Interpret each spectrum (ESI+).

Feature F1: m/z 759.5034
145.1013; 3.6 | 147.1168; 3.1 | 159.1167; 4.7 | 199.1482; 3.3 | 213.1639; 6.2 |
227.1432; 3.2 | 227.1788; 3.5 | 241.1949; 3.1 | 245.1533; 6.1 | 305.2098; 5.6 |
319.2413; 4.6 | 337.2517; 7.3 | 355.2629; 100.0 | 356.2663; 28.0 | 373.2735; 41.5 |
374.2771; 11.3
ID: Not annotated. RT 264 s.

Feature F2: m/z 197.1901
55.0547; 13.6 <C4H7+> | 57.0704; 16.9 <C4H9+> | 67.0545; 16.9 <C5H7+> | 69.0702; 24.4 <C5H9+> | 71.0499; 4.6 <C4H7O+> |
71.0859; 9.1 <C5H11+> | 74.0967; 32.6 | 81.0700; 54.6 <C6H9+> | 82.0742; 5.1 | 83.0856; 33.2 <C6H11+> |
95.0855; 91.6 <C7H11+> | 96.0889; 7.6 | 97.1012; 37.2 <C7H13+> | 100.0757; 10.3 | 109.1013; 93.9 <C8H13+ (loss of C5H12O)> |
110.1058; 8.8 | 123.1170; 100.0 <C9H15+ (loss of C4H10O)> | 124.1205; 12.5 | 137.1326; 12.2 <C10H17+ (loss of C3H8O)> | 179.1796; 20.4 <C13H23+ (loss of H2O)> |
180.1852; 4.6 | 197.1933; 8.2
ID: The ion is C13H25O+. RT 316 s.

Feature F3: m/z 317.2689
69.0702; 91.9 <C5H9+> | 81.0700; 74.8 <C6H9+> | 83.0856; 95.8 <C6H11+> | 93.0699; 40.6 <C7H9+> | 95.0855; 79.0 <C7H11+> |
97.1012; 100.0 <C7H13+> | 105.0700; 38.4 <C8H9+> | 107.0856; 46.3 <C8H11+> | 109.1013; 62.2 <C8H13+> | 111.1169; 44.2 <C8H15+> |
119.0857; 38.0 <C9H11+> | 121.1013; 57.5 <C9H13+> | 133.1014; 70.4 <C10H13+> | 147.1169; 70.7 <C11H15+> | 159.1168; 64.6 <C12H15+> |
161.1326; 43.2 <C12H17+> | 173.1326; 38.6 <C13H17+> | 245.2261; 43.9 <C18H29+ (loss of H8O4)> | 253.1949; 95.2 | 271.2054; 54.9 |
281.2307; 38.4 | 299.2412; 94.2
ID: Likely formula C18H36O4 ([M+H]+, ion C18H37O4+). RT 285 s.

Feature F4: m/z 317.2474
81.0700; 27.4 <C6H9+> | 85.0648; 26.4 <C5H9O+> | 95.0855; 28.5 <C7H11+> | 107.0856; 30.5 <C8H11+> | 109.1012; 26.6 <C8H13+> |
121.1012; 31.4 <C9H13+> | 131.0856; 27.0 <C10H11+> | 133.1013; 39.5 <C10H13+> | 135.1169; 21.4 <C10H15+> | 145.1013; 27.5 <C11H13+> |
147.1170; 37.6 <C11H15+> | 151.1117; 31.5 <C10H15O+> | 159.1168; 32.3 <C12H15+> | 161.1324; 20.7 <C12H17+> | 173.1325; 41.0 <C13H17+> |
199.1485; 20.0 <C15H19+> | 253.1947; 39.6 <C19H25+ (loss of C2H8O2)> | 271.2050; 32.2 <C19H27O+ (loss of C2H6O)> | 281.2255; 49.5 <C21H29+ (loss of 2 H2O)> | 299.2355; 100.0 <C21H31O+ (loss of H2O)> |
300.2387; 28.2 | 317.2519; 32.5
ID: The ion is C21H33O2+. RT 255 s.

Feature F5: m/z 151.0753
67.0545; 12.6 <C5H7+ (loss of C4H4O2)> | 79.0543; 8.2 <C6H7+ (loss of C3H4O2)> | 81.0699; 3.8 <C6H9+ (loss of C3H2O2)> | 91.0541; 11.4 <C7H7+ (loss of C2H4O2)> | 93.0699; 12.5 <C7H9+ (loss of C2H2O2)> |
95.0491; 6.8 <C6H7O+ (loss of C3H4O)> | 95.0855; 29.4 <C7H11+ (loss of C2O2)> | 96.0897; 2.6 | 105.0699; 24.6 <C8H9+ (loss of CH2O2)> | 106.0742; 2.3 |
107.0493; 5.9 <C7H7O+ (loss of C2H4O)> | 107.0855; 29.1 <C8H11+ (loss of CO2)> | 108.0570; 29.5 <C7H8O+•> | 108.0900; 3.2 | 109.0662; 4.0 |
121.0649; 7.8 <C8H9O+ (loss of CH2O)> | 123.0454; 2.3 | 123.0805; 54.2 <C8H11O+ (loss of CO)> | 124.0856; 6.1 | 133.0665; 2.2 |
136.0520; 10.2 <C8H8O2+•> | 151.0754; 100.0 <C9H11O2+ precursor>
ID: The ion is C9H11O2+. RT 223 s.

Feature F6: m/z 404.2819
56.0499; 29.6 <C3H6N+> | 69.0701; 17.5 <C5H9+> | 74.0238; 46.5 <C2H4NO2+> | 75.0265; 24.4 <C3H7S+> | 81.0699; 20.7 <C6H9+> |
83.0856; 12.8 <C6H11+> | 95.0854; 22.3 <C7H11+> | 97.1011; 14.2 <C7H13+> | 109.1012; 14.1 <C8H13+> | 112.9997; 13.9 |
121.1012; 11.2 <C9H13+> | 126.0219; 15.9 <C2H8NO3S+> | 149.0267; 15.2 <C5H9O3S+> | 165.0910; 36.6 <C10H13O2+> | 166.0531; 100.0 <C5H12NO3S+> |
167.0559; 14.1 | 169.0261; 34.2 | 223.0634; 21.3 | 294.2772; 12.3 <C19H36NO+> | 340.2840; 80.0 <C20H38NO3+ (loss of CH4OS)> |
341.2871; 19.3 | 358.3106; 12.0
ID: Likely formula C21H41NO4S ([M+H]+, ion C21H42NO4S+). RT 324 s.
Candidates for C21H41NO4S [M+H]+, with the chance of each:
2-(hexadecanoylamino)-4-methylsulfinylbutanoic acid, CCCCCCCCCCCCCCCC(=O)NC(CCS(C)=O)C(=O)O (in silico) 0.15
not listed 0.85

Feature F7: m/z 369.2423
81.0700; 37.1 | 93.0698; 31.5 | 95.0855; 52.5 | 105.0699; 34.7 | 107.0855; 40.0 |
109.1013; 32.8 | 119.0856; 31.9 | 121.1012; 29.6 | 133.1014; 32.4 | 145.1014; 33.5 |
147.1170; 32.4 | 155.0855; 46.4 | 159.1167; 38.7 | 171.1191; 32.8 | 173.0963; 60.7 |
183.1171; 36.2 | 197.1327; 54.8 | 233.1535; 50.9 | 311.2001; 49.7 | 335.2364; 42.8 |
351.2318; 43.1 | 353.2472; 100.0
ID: Not annotated. RT 273 s.

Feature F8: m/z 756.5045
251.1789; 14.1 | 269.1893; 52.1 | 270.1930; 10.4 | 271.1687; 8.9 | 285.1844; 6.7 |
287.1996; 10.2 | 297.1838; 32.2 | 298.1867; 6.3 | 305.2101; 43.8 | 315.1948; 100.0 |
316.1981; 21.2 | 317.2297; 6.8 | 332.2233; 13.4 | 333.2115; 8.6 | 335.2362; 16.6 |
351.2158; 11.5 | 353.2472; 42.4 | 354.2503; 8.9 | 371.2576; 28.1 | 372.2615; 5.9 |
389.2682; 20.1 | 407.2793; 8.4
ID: Unassigned. RT 244 s.

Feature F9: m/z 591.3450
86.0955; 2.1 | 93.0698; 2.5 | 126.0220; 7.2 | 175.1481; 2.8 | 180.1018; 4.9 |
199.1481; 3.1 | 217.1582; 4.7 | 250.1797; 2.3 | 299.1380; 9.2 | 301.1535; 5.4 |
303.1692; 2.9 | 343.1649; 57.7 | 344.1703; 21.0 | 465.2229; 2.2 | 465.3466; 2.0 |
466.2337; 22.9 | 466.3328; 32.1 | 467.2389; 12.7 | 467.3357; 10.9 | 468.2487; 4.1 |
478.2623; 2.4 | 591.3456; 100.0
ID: No annotation. RT 223 s.

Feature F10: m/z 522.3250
81.0699; 22.7 <C6H9+> | 86.0965; 22.6 <C5H12N+> | 95.0854; 24.2 <C7H11+> | 97.1011; 18.8 <C7H13+> | 107.0855; 21.4 <C8H11+> |
109.1012; 21.5 <C8H13+> | 126.0220; 100.0 <C2H8NO3S+> | 132.1021; 29.7 <C6H14NO2+> | 133.1030; 21.6 | 145.1013; 54.8 <C11H13+> |
147.1169; 21.3 <C11H15+> | 159.1168; 57.6 <C12H15+> | 161.1325; 21.5 <C12H17+> | 171.1167; 18.6 <C13H15+> | 173.1325; 24.2 <C13H17+> |
199.1483; 23.5 <C15H19+> | 213.1639; 19.3 <C16H21+> | 250.1103; 18.6 <C10H20NO4S+> | 253.1948; 30.9 <C19H25+> | 379.2993; 56.1 <C27H39O+> |
504.3143; 76.3 <C29H46NO4S+ (loss of H2O)> | 505.3177; 29.9
ID: The ion is C29H48NO5S+. RT 251 s.

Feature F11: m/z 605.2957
148.0758; 25.9 <C9H10NO+> | 152.0706; 3.1 | 166.0862; 100.0 <C9H12NO2+> | 167.0897; 10.7 | 168.1020; 6.5 <C9H14NO2+> |
229.1333; 21.3 <C14H17N2O+> | 271.1434; 14.0 <C16H19N2O2+> | 273.1227; 6.4 <C15H17N2O3+> | 273.1589; 5.5 <C16H21N2O2+> | 289.1538; 90.5 <C16H21N2O3+> |
290.1571; 16.0 | 291.1694; 17.6 <C16H23N2O3+> | 292.1729; 3.5
ID: The ion is C33H41N4O7+. Likely class: Tetrapyrroles and derivatives. RT 251 s.

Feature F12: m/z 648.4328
57.0703; 12.0 <C4H9+> | 71.0857; 22.0 <C5H11+> | 85.1012; 13.9 <C6H13+> | 87.0441; 42.7 <C4H7O2+> | 89.0597; 21.2 <C4H9O2+> |
103.0389; 100.0 <C4H7O3+> | 121.0649; 12.5 <C8H9O+> | 131.0704; 13.4 <C6H11O3+> | 133.0861; 13.2 <C6H13O3+> | 147.0672; 9.8 |
147.0823; 7.6 | 165.0932; 8.5 | 175.0968; 9.7 <C8H15O4+> | 180.1045; 10.5 | 184.0763; 7.7 <C12H10NO+> |
235.1211; 5.1 | 247.2051; 13.3 <C17H27O+> | 291.2310; 17.3 <C19H31O2+> | 301.1539; 25.1 <C14H23NO6+•> | 303.1691; 8.2 |
447.3468; 5.8 | 648.4413; 5.3
ID: The ion is C33H62NO11+. Likely class: Phenol ethers. RT 326 s.

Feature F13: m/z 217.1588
71.0858; 3.9 | 147.0807; 6.2 <C10H11O+ (loss of C5H10)> | 161.0961; 100.0 <C11H13O+ (loss of C4H8)> | 162.0995; 14.0 | 175.1119; 16.7 <C12H15O+ (loss of C3H6)> |
217.1588; 34.1 <C15H21O+ precursor>
ID: The ion is C15H21O+. RT 275 s.

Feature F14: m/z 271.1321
95.0854; 4.0 | 105.0699; 3.9 | 123.0805; 5.2 <C8H11O+> | 133.0650; 34.7 <C9H9O+> | 134.0683; 3.8 |
151.0754; 100.0 <C9H11O2+> | 152.0787; 11.9 | 153.0181; 4.6 | 177.0910; 5.0 <C11H13O2+ (loss of C6H6O)> | 227.1432; 4.4 <C16H19O+ (loss of CO2)>
ID: Ion formula probably C17H19O3+. RT 223 s.

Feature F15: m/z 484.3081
81.0700; 23.8 <C6H9+> | 95.0855; 27.2 <C7H11+> | 107.0856; 21.2 <C8H11+> | 109.1013; 19.7 <C8H13+> | 119.0856; 13.3 <C9H11+> |
121.1013; 21.9 <C9H13+> | 126.0221; 100.0 <C2H8NO3S+> | 133.1013; 17.0 <C10H13+> | 135.1171; 20.6 <C10H15+> | 147.1189; 13.2 |
149.1327; 18.5 <C11H17+> | 159.1168; 12.6 <C12H15+> | 161.1325; 16.2 <C12H17+> | 163.1482; 14.9 <C12H19+> | 173.1327; 13.5 <C13H17+> |
175.1482; 17.2 <C13H19+> | 187.1482; 13.0 <C14H19+> | 189.1638; 14.6 <C14H21+> | 323.2729; 21.4 <C24H35+> | 341.2839; 24.3 <C24H37O+> |
466.2989; 52.0 | 467.3062; 23.5
ID: Level 2: Taurolithocholic acid | C26H45NO5S | [M+H]+ | CC(CCC(=O)NCCS(=O)(=O)O)C1CCC2C3CCC4CC(O)CCC4(C)C3CCC12C Stereochemistry is not determined. RT 283 s.

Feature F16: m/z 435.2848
57.0704; 6.5 <C4H9+> | 67.0545; 5.2 <C5H7+> | 69.0701; 4.7 <C5H9+> | 81.0700; 8.8 <C6H9+> | 83.0856; 5.4 <C6H11+> |
93.0698; 5.3 <C7H9+> | 95.0855; 9.8 <C7H11+> | 97.1011; 12.7 <C7H13+> | 107.0855; 7.8 <C8H11+> | 109.1012; 9.6 <C8H13+> |
121.0397; 19.2 <C6H5N2O+> | 121.1011; 4.7 <C9H13+> | 125.0962; 11.9 <C8H13O+> | 135.1169; 7.5 <C10H15+> | 139.0504; 100.0 <C6H7N2O2+> |
140.0543; 6.6 | 145.1012; 4.3 <C11H13+> | 383.3322; 4.3 | 399.3264; 4.7 | 416.3248; 6.5 |
417.2756; 12.4 <C24H37N2O4+ (loss of H2O)> | 435.2853; 72.8 <C24H39N2O5+ precursor>
ID: Likely formula C24H38N2O5 ([M+H]+, ion C24H39N2O5+). RT 268 s.

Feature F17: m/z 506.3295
81.0700; 39.9 <C6H9+> | 95.0855; 52.0 <C7H11+> | 97.1013; 20.7 <C7H13+> | 107.0856; 30.5 <C8H11+> | 109.1013; 33.0 <C8H13+> |
119.0857; 21.3 <C9H11+> | 121.1012; 35.0 <C9H13+> | 126.0221; 95.4 <C2H8NO3S+> | 133.1013; 28.5 <C10H13+> | 135.1170; 38.9 <C10H15+> |
147.1170; 40.7 <C11H15+> | 149.1326; 28.6 <C11H17+> | 159.1169; 26.6 <C12H15+> | 161.1324; 45.7 <C12H17+> | 163.1482; 22.3 <C12H19+> |
175.1483; 37.6 <C13H19+> | 189.1640; 23.0 <C14H21+> | 201.1641; 64.5 <C15H21+> | 215.1795; 47.1 <C16H23+> | 250.1109; 21.2 <C10H20NO4S+> |
381.3152; 32.8 <C27H41O+> | 506.3307; 100.0 <C29H48NO4S+ precursor>
ID: The ion is C29H48NO4S+. RT 285 s.

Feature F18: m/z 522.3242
81.0700; 23.8 <C6H9+> | 86.0965; 12.0 <C5H12N+> | 95.0855; 23.1 <C7H11+> | 107.0854; 17.3 <C8H11+> | 109.1012; 24.2 <C8H13+> |
119.0858; 14.0 <C9H11+> | 121.1014; 16.8 <C9H13+> | 123.0807; 11.5 <C8H11O+> | 123.1169; 12.1 <C9H15+> | 126.0221; 100.0 <C2H8NO3S+> |
132.1021; 14.2 <C6H14NO2+> | 133.1014; 12.2 <C10H13+> | 135.1173; 14.8 <C10H15+> | 145.1015; 12.0 <C11H13+> | 147.1171; 16.3 <C11H15+> |
159.1170; 15.5 <C12H15+> | 161.1327; 18.3 <C12H17+> | 175.1487; 12.9 <C13H19+> | 184.0735; 15.0 <C9H12O4+•> | 397.3111; 30.1 |
506.3272; 15.5 | 522.3239; 33.2 <C29H48NO5S+ precursor>
ID: The ion is C29H48NO5S+. RT 273 s.

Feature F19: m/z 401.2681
81.0700; 32.7 <C6H9+> | 95.0855; 19.1 <C7H11+> | 97.0649; 10.7 <C6H9O+> | 107.0856; 10.6 <C8H11+> | 109.1012; 12.4 <C8H13+> |
121.1014; 12.7 <C9H13+> | 126.0221; 10.7 | 145.1014; 14.3 <C11H13+> | 155.0856; 22.9 <C12H11+> | 157.1010; 11.1 <C12H13+> |
159.1169; 12.2 <C12H15+> | 173.0962; 24.9 <C12H13O+> | 183.1169; 21.1 <C14H15+> | 210.1402; 16.1 <C16H18+•> | 211.1477; 12.9 <C16H19+> |
255.2102; 18.9 <C19H27+> | 277.2165; 14.7 <C18H29O2+> | 325.2159; 50.5 <C22H29O2+ (loss of C3H8O2)> | 326.2194; 13.2 | 365.2473; 16.9 <C25H33O2+ (loss of 2 H2O)> |
383.2579; 100.0 <C25H35O3+ (loss of H2O)> | 384.2609; 33.0
ID: The ion is C25H37O4+. RT 292 s.
Candidates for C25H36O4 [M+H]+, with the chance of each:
Neocyclocitrinol C, CC(=CC(O)C(C)O)C1CCC2C3=CC(=O)C4CC(=CCC(O)C4)C3CCC12C 0.10
Cyclocitrinol, CC(O)C=CC(C)(O)C1CCC2C3=CC(=O)C4CC(=CCC(O)C4)C3CCC21C 0.09
Isocyclocitrinol B, CC=CC(O)C(C)(O)C1CCC2C3=CC(=O)C4CC(=CCC(O)C4)C3CCC21C 0.05
not listed 0.76

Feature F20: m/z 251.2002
55.0547; 4.2 <C4H7+> | 57.0703; 1.9 <C4H9+> | 67.0545; 9.8 <C5H7+> | 69.0701; 3.9 <C5H9+> | 79.0543; 8.9 <C6H7+> |
81.0700; 11.6 <C6H9+> | 83.0863; 1.7 <C6H11+> | 91.0541; 3.6 <C7H7+> | 93.0698; 13.7 <C7H9+> | 94.0740; 1.4 |
95.0855; 7.2 <C7H11+> | 105.0710; 2.4 | 107.0855; 5.7 <C8H11+> | 109.1012; 3.7 <C8H13+> | 119.0870; 1.6 |
121.1026; 3.0 | 131.0872; 1.6 | 135.1169; 2.4 <C10H15+> | 139.0754; 2.5 <C8H11O2+> | 209.1323; 4.9 |
233.1677; 1.6 | 251.2003; 100.0 <C16H27O2+ precursor>
ID: Likely formula C16H26O2 ([M+H]+, ion C16H27O2+). RT 235 s.

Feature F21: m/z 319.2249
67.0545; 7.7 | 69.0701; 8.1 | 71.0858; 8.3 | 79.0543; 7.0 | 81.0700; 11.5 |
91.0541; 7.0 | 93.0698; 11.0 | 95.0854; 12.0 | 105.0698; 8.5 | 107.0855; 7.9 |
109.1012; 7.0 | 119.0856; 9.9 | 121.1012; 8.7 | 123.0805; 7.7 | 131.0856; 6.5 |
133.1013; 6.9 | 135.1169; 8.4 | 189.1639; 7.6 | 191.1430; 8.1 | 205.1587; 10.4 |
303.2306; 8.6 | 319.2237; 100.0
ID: Unassigned. RT 326 s.

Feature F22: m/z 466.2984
81.0700; 17.3 <C6H9+> | 93.0699; 9.1 <C7H9+> | 95.0855; 19.1 <C7H11+> | 104.1070; 13.2 <C5H14NO+> | 107.0856; 15.9 <C8H11+> |
109.1013; 16.9 <C8H13+> | 121.1013; 20.4 <C9H13+> | 126.0221; 100.0 <C2H8NO3S+> | 133.1015; 11.1 <C10H13+> | 135.1170; 21.8 <C10H15+> |
147.1171; 9.9 <C11H15+> | 149.1327; 17.1 <C11H17+> | 159.1168; 12.4 <C12H15+> | 163.1481; 9.9 <C12H19+> | 177.1276; 11.2 <C12H17O+> |
184.0735; 16.3 <C9H12O4+•> | 208.0640; 13.0 <C7H14NO4S+> | 249.1848; 10.3 <C16H25O2+> | 323.2729; 23.5 <C24H35+> | 341.2841; 26.2 <C24H37O+> |
413.3063; 9.8 | 466.2988; 49.1 <C26H44NO4S+ precursor>
ID: The ion is C26H44NO4S+. RT 281 s.

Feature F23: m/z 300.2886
56.0500; 10.4 <C3H6N+> | 67.0545; 8.1 <C5H7+> | 69.0702; 9.1 <C5H9+> | 81.0700; 11.3 <C6H9+> | 83.0856; 8.4 <C6H11+> |
93.0699; 7.5 <C7H9+> | 95.0855; 12.5 <C7H11+> | 107.0856; 8.3 <C8H11+> | 109.1013; 14.4 <C8H13+> | 121.1014; 7.4 <C9H13+> |
123.1169; 7.3 <C9H15+> | 131.0859; 6.4 | 133.1014; 11.9 <C10H13+> | 135.1171; 7.9 <C10H15+> | 147.1170; 7.2 <C11H15+> |
159.1169; 6.4 | 173.1326; 9.3 | 252.2684; 15.6 <C17H34N+ (loss of CH4O2)> | 255.2104; 14.1 | 264.2683; 10.1 <C18H34N+ (loss of 2 H2O)> |
282.2786; 100.0 <C18H36NO+ (loss of H2O)> | 283.2820; 23.2
ID: Likely formula C18H37NO2 ([M+H]+, ion C18H38NO2+). RT 300 s.
Candidates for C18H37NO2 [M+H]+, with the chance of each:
5-dodecyl-2-(hydroxymethyl)piperidin-3-ol, CCCCCCCCCCCCC1CNC(CO)C(O)C1 0.09
not listed 0.91

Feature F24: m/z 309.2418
55.0547; 29.5 <C4H7+> | 57.0703; 64.1 <C4H9+> | 67.0545; 53.2 <C5H7+> | 69.0702; 69.8 <C5H9+> | 71.0858; 56.8 <C5H11+> |
81.0700; 100.0 <C6H9+> | 83.0856; 76.5 <C6H11+> | 85.1011; 30.1 <C6H13+> | 93.0698; 45.0 <C7H9+> | 95.0854; 95.2 <C7H11+> |
97.1011; 63.2 <C7H13+> | 107.0855; 42.5 <C8H11+> | 109.1012; 65.6 <C8H13+> | 121.1013; 92.3 <C9H13+> | 123.1183; 29.3 |
133.1012; 29.5 <C10H13+> | 135.1170; 77.5 <C10H15+> | 149.1325; 35.7 <C11H17+> | 165.1276; 29.9 <C11H17O+> | 256.0021; 30.1 |
277.2155; 96.4 <C18H29O2+ (loss of CH4O)> | 309.2426; 36.5 <C19H33O3+ precursor>
ID: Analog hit: FA 18:1;O methyl ester | [M+H-H2O]+ | delta +13.9793 | +O -H2. That gives C19H33O3+. Likely change: CH2 oxidized to a carbonyl. The scaffold is a hypothesis. RT 332 s.

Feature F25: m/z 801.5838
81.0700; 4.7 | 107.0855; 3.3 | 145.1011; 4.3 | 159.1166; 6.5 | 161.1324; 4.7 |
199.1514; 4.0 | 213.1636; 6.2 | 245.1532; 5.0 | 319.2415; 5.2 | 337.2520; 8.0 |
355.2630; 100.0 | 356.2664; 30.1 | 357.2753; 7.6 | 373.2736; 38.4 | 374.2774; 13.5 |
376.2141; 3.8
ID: Unknown. RT 265 s.

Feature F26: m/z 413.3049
81.0699; 14.2 | 93.0698; 7.1 | 95.0854; 18.2 <C7H11+> | 97.0647; 9.2 <C6H9O+> | 97.1011; 7.7 |
107.0855; 10.9 <C8H11+> | 109.1012; 11.4 | 119.0855; 5.7 <C9H11+> | 121.1012; 12.1 <C9H13+> | 133.1012; 5.5 <C10H13+> |
135.1169; 23.7 <C10H15+> | 149.0961; 6.0 <C10H13O+> | 149.1324; 8.1 <C11H17+> | 161.0959; 15.5 <C11H13O+> | 163.1116; 7.3 <C11H15O+> |
173.0961; 9.6 <C12H13O+> | 175.1118; 10.7 <C12H15O+> | 277.2154; 40.0 <C18H29O2+> | 278.2188; 9.4 | 367.2992; 14.6 |
395.2943; 11.9 <C27H39O2+ (loss of H2O)> | 413.3049; 100.0 <C27H41O3+ precursor>
ID: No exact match. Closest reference: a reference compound, CC(CCC(=O)O)C1CCC2C3=CC=C4CC(=O)CCC4(C)C3CCC21C ([M+H]+ 371.2581), shifted by +42.0470 (+C3H6). Ion C27H41O3+, neutral C27H40O3. The scaffold is a hypothesis. RT 337 s.

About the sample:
Organism or sample type: Mus musculus
MS platform: Q-Exactive
Preparation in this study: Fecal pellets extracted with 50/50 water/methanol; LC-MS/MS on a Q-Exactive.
Medium: high-fat diet
Genotype: LDLR knockout
Extract: 50/50 water/methanol
Material: feces
Treatment: intermittent hypoxia (IHH)
Latitude and longitude as deposited: 32.84 N, 117.26 W
Time: collection 11
Setting: In chamber
Cage: 6
Dose: 6 weeks
Dataset: Mouse Fecal Metabolites
